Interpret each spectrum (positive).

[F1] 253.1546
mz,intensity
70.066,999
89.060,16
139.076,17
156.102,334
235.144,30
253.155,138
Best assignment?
Likely formula C13H20N2O3 ([M+H]+, ion C13H21N2O3+). Likely class: Carboxylic acids and derivatives. RT = 9.5 min.
Peaks: 253.155: C13H21N2O3+ precursor; 156.102: C8H14NO2+ loss of C5H7NO; 70.066: C4H8N+ loss of C9H13NO3
Candidates for C13H20N2O3 [M+H]+, with the chance of each: COC1=CC(=O)N(C(=O)C2CCCN2)C1C(C)C (0.12); O=C(NC1C2CCC(C2)C1C(=O)O)C1CCCN1 (0.04); something else (0.84)

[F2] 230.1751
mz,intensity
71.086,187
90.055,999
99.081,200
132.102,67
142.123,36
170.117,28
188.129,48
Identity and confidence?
Likely formula C12H23NO3 ([M+H]+, ion C12H24NO3+). RT = 9.3 min.
Peaks: 188.129: C9H18NO3+ loss of C3H6; 132.102: C6H14NO2+ loss of C6H10O; 99.081: C6H11O+ loss of C6H13NO2; 90.055: C3H8NO2+ loss of C9H16O; 71.086: C5H11+ loss of C7H13NO3
Candidates for C12H23NO3 [M+H]+, with the chance of each: propan-2-yl (2S)-2-(hexanoylamino)propanoate, CCCCCC(=O)NC(C)C(=O)OC(C)C (0.11); Ala-C9:0, CCCCCCCCC(=O)NC(C)C(=O)O (in silico) (0.03); something else (0.86)

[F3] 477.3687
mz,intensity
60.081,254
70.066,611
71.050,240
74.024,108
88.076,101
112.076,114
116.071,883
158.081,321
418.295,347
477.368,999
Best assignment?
Composition C28H49N2O4+; not identified further. Likely class: Carboxylic acids and derivatives. RT = 9.7 min.
Peaks: 477.368: C28H49N2O4+ precursor; 158.081: C7H12NO3+; 116.071: C5H10NO2+; 112.076: C6H10NO+; 88.076: C4H10NO+; 74.024: C2H4NO2+; 71.050: C4H7O+; 70.066: C4H8N+; 60.081: C3H10N+

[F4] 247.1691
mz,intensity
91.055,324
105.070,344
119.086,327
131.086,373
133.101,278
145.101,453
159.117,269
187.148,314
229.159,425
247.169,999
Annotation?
Composition C16H23O2+; not identified further. RT = 9.5 min.
Peaks: 247.169: C16H23O2+ precursor; 229.159: C16H21O+ loss of H2O; 187.148: C14H19+ loss of C2H4O2; 159.117: C12H15+ loss of C4H8O2; 145.101: C11H13+ loss of C5H10O2; 133.101: C10H13+ loss of C6H10O2; 131.086: C10H11+ loss of C6H12O2; 119.086: C9H11+ loss of C7H12O2; 105.070: C8H9+ loss of C8H14O2; 91.055: C7H7+ loss of C9H16O2

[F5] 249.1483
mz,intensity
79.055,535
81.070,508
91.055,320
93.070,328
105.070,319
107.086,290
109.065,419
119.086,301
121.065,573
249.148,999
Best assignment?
Composition C15H21O3+; not identified further. RT = 9.8 min.
Peaks: 249.148: C15H21O3+ precursor; 121.065: C8H9O+ loss of C7H12O2; 119.086: C9H11+ loss of C6H10O3; 109.065: C7H9O+ loss of C8H12O2; 107.086: C8H11+ loss of C7H10O3; 105.070: C8H9+ loss of C7H12O3; 93.070: C7H9+ loss of C8H12O3; 91.055: C7H7+ loss of C8H14O3; 81.070: C6H9+ loss of C9H12O3; 79.055: C6H7+ loss of C9H14O3

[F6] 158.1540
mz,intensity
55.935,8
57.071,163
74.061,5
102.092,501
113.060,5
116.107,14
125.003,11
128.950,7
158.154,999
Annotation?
Likely formula C9H19NO ([M+H]+, ion C9H20NO+). RT = 9.2 min.
Peaks: 158.154: C9H20NO+ precursor; 102.092: C5H12NO+ loss of C4H8; 57.071: C4H9+ loss of C5H11NO

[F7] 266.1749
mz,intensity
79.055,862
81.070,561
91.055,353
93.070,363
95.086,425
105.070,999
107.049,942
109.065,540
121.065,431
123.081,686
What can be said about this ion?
Likely formula C15H20O3 ([M+NH4]+, ion C15H24NO3+). RT = 9.8 min.
Peaks: 123.081: C8H11O+ loss of C7H13NO2; 121.065: C8H9O+ loss of C7H15NO2; 109.065: C7H9O+ loss of C8H15NO2; 107.049: C7H7O+ loss of C8H17NO2; 105.070: C8H9+ loss of C7H15NO3; 95.086: C7H11+ loss of C8H13NO3; 93.070: C7H9+ loss of C8H15NO3; 91.055: C7H7+ loss of C8H17NO3; 81.070: C6H9+ loss of C9H15NO3; 79.055: C6H7+ loss of C9H17NO3

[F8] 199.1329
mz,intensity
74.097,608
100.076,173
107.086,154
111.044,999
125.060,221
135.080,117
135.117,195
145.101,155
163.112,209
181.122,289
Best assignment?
Likely formula C11H18O3 ([M+H]+, ion C11H19O3+). RT = 9.3 min.
Peaks: 181.122: C11H17O2+ loss of H2O; 163.112: C11H15O+ loss of 2 H2O; 145.101: C11H13+ loss of 3 H2O; 135.117: C10H15+ loss of CH2O2 + H2O; 135.080: C9H11O+ loss of C2H8O2; 125.060: C7H9O2+ loss of C4H10O; 111.044: C6H7O2+ loss of C5H12O; 107.086: C8H11+ loss of C3H8O3

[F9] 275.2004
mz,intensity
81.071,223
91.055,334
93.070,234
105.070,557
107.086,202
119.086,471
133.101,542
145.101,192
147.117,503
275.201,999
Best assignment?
Composition C18H27O2+; not identified further. Likely class: Fatty Acyls. RT = 9.4 min.
Peaks: 275.201: C18H27O2+ precursor; 147.117: C11H15+ loss of C7H12O2; 145.101: C11H13+ loss of C7H14O2; 133.101: C10H13+ loss of C8H14O2; 119.086: C9H11+ loss of C9H16O2; 107.086: C8H11+ loss of C10H16O2; 105.070: C8H9+ loss of C10H18O2; 93.070: C7H9+ loss of C11H18O2; 91.055: C7H7+ loss of C11H20O2; 81.071: C6H9+ loss of C12H18O2

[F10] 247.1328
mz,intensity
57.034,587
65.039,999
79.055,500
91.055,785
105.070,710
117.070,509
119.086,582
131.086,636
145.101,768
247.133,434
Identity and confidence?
Composition C15H19O3+; not identified further. RT = 9.7 min.
Peaks: 247.133: C15H19O3+ precursor; 145.101: C11H13+ loss of C4H6O3; 131.086: C10H11+ loss of C5H8O3; 119.086: C9H11+ loss of C6H8O3; 117.070: C9H9+ loss of C6H10O3; 105.070: C8H9+ loss of C7H10O3; 91.055: C7H7+ loss of C8H12O3; 79.055: C6H7+ loss of C9H12O3; 65.039: C5H5+ loss of C10H14O3; 57.034: C3H5O+ loss of C12H14O2

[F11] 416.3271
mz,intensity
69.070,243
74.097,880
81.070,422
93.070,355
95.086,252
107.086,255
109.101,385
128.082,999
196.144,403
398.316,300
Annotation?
Level 4: C25H41N3O2 | [M+H]+. RT = 9.3 min.
Peaks: 196.144: C10H18N3O+; 128.082: C5H10N3O+; 109.101: C8H13+; 107.086: C8H11+; 95.086: C7H11+; 93.070: C7H9+; 81.070: C6H9+; 74.097: C4H12N+; 69.070: C5H9+

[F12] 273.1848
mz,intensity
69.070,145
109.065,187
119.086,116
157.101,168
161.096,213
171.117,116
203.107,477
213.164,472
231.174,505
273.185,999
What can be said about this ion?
Composition C18H25O2+; not identified further. RT = 9.6 min.
Peaks: 273.185: C18H25O2+ precursor; 231.174: C16H23O+ loss of C2H2O; 213.164: C16H21+ loss of C2H4O2; 203.107: C13H15O2+ loss of C5H10; 171.117: C13H15+ loss of C5H10O2; 161.096: C11H13O+ loss of C7H12O; 157.101: C12H13+ loss of C6H12O2; 119.086: C9H11+ loss of C9H14O2; 109.065: C7H9O+ loss of C11H16O; 69.070: C5H9+

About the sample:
Organism or sample type: Rivularia sp.
MS platform: Q Exactive HF
This injection: material: cyanobacterial biofilm crude extract
Title: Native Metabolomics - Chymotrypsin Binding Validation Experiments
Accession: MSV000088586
